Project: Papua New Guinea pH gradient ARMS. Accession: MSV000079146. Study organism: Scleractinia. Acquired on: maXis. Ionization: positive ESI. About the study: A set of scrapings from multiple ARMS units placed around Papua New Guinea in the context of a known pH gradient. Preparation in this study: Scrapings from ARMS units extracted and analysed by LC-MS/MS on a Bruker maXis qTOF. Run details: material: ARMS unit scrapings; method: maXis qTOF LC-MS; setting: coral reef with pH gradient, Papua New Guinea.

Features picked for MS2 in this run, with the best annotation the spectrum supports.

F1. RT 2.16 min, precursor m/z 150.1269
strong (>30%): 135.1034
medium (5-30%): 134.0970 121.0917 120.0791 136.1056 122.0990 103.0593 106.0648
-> Composition C10H16N+; not identified further. Likely class: Pyridines and derivatives. Confidence 1.00.
Fragment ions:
m/z 134.0970 C9H12N+ (CH4 lost)
m/z 120.0791 C8H10N+ (C2H6 lost)
m/z 106.0648 C7H8N+ (C3H8 lost)

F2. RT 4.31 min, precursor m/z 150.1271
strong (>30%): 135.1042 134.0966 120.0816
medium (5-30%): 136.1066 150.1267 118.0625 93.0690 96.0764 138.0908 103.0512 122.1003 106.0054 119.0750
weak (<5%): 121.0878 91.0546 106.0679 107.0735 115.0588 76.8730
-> Composition C10H16N+; not identified further. Likely class: Pyridines and derivatives. Confidence 1.00.
Fragment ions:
m/z 150.1267 precursor
m/z 134.0966 C9H12N+ (CH4 lost)
m/z 120.0816 C8H10N+ (C2H6 lost)
m/z 93.0690 C7H9+ (C3H7N lost)
m/z 91.0546 C7H7+ (C3H9N lost)

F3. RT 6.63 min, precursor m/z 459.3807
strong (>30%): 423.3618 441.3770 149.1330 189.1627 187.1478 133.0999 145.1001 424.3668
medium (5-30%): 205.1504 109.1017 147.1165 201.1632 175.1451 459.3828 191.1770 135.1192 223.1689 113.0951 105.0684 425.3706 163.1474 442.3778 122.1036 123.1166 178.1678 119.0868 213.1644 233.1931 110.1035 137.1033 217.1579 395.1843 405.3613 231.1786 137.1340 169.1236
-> Composition C30H51O3+; not identified further. Confidence 0.97.
Fragment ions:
m/z 459.3828 precursor
m/z 423.3618 C30H47O+ (2 H2O lost)
m/z 223.1689 C14H23O2+
m/z 217.1579 C15H21O+
m/z 213.1644 C16H21+
m/z 201.1632 C15H21+
m/z 191.1770 C14H23+
m/z 189.1627 C14H21+
m/z 187.1478 C14H19+
m/z 169.1236 C10H17O2+
m/z 163.1474 C12H19+
m/z 149.1330 C11H17+
m/z 147.1165 C11H15+
m/z 145.1001 C11H13+
m/z 133.0999 C10H13+
m/z 123.1166 C9H15+
m/z 119.0868 C9H11+
m/z 113.0951 C7H13O+
m/z 109.1017 C8H13+
m/z 105.0684 C8H9+

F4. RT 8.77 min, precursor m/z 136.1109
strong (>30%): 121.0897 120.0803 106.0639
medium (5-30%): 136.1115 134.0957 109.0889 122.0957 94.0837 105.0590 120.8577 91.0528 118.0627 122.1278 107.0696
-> Composition C9H14N+; not identified further. Likely class: Pyridines and derivatives. Confidence 1.00.
Fragment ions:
m/z 136.1115 precursor
m/z 120.0803 C8H10N+ (CH4 lost)
m/z 106.0639 C7H8N+ (C2H6 lost)
m/z 91.0528 C7H7+ (C2H7N lost)

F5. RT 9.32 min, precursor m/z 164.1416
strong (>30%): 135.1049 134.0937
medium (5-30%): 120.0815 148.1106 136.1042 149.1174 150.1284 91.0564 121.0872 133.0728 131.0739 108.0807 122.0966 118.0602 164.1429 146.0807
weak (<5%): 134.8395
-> C11H18N+; most likely C11H17N as [M+H]+. No structure assigned. Confidence 0.93.
Fragment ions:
m/z 164.1429 precursor
m/z 150.1284 C10H16N+ (CH2 lost)
m/z 148.1106 C10H14N+ (CH4 lost)
m/z 122.0966 C8H12N+ (C3H6 lost)
m/z 120.0815 C8H10N+ (C3H8 lost)
m/z 108.0807 C7H10N+ (C4H8 lost)

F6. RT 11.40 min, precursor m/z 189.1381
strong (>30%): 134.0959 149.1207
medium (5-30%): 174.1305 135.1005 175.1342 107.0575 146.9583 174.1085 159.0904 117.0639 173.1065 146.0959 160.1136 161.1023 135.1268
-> Composition C12H17N2+; not identified further. Confidence 1.00.
Fragment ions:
m/z 173.1065 C11H13N2+ (CH4 lost)
m/z 159.0904 C10H11N2+ (C2H6 lost)
m/z 146.0959 C10H12N+ (C2H5N lost)
m/z 134.0959 C9H12N+ (C3H5N lost)

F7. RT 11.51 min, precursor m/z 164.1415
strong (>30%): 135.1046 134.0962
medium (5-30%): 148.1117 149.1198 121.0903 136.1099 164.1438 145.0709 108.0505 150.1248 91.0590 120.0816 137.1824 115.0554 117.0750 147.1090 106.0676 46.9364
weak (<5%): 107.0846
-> C11H18N+; most likely C11H17N as [M+H]+. No structure assigned. Likely class: Pyridines and derivatives. Confidence 0.96.
Fragment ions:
m/z 164.1438 precursor
m/z 148.1117 C10H14N+ (CH4 lost)
m/z 134.0962 C9H12N+ (C2H6 lost)
m/z 120.0816 C8H10N+ (C3H8 lost)

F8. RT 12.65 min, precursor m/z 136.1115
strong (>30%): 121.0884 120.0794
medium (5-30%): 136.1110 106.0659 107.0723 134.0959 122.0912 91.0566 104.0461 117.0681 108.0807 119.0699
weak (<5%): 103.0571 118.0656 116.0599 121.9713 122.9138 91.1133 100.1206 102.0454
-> Composition C9H14N+; not identified further. Likely class: Pyridines and derivatives. Confidence 1.00.
Fragment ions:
m/z 136.1110 precursor
m/z 120.0794 C8H10N+ (CH4 lost)
m/z 108.0807 C7H10N+ (C2H4 lost)
m/z 106.0659 C7H8N+ (C2H6 lost)
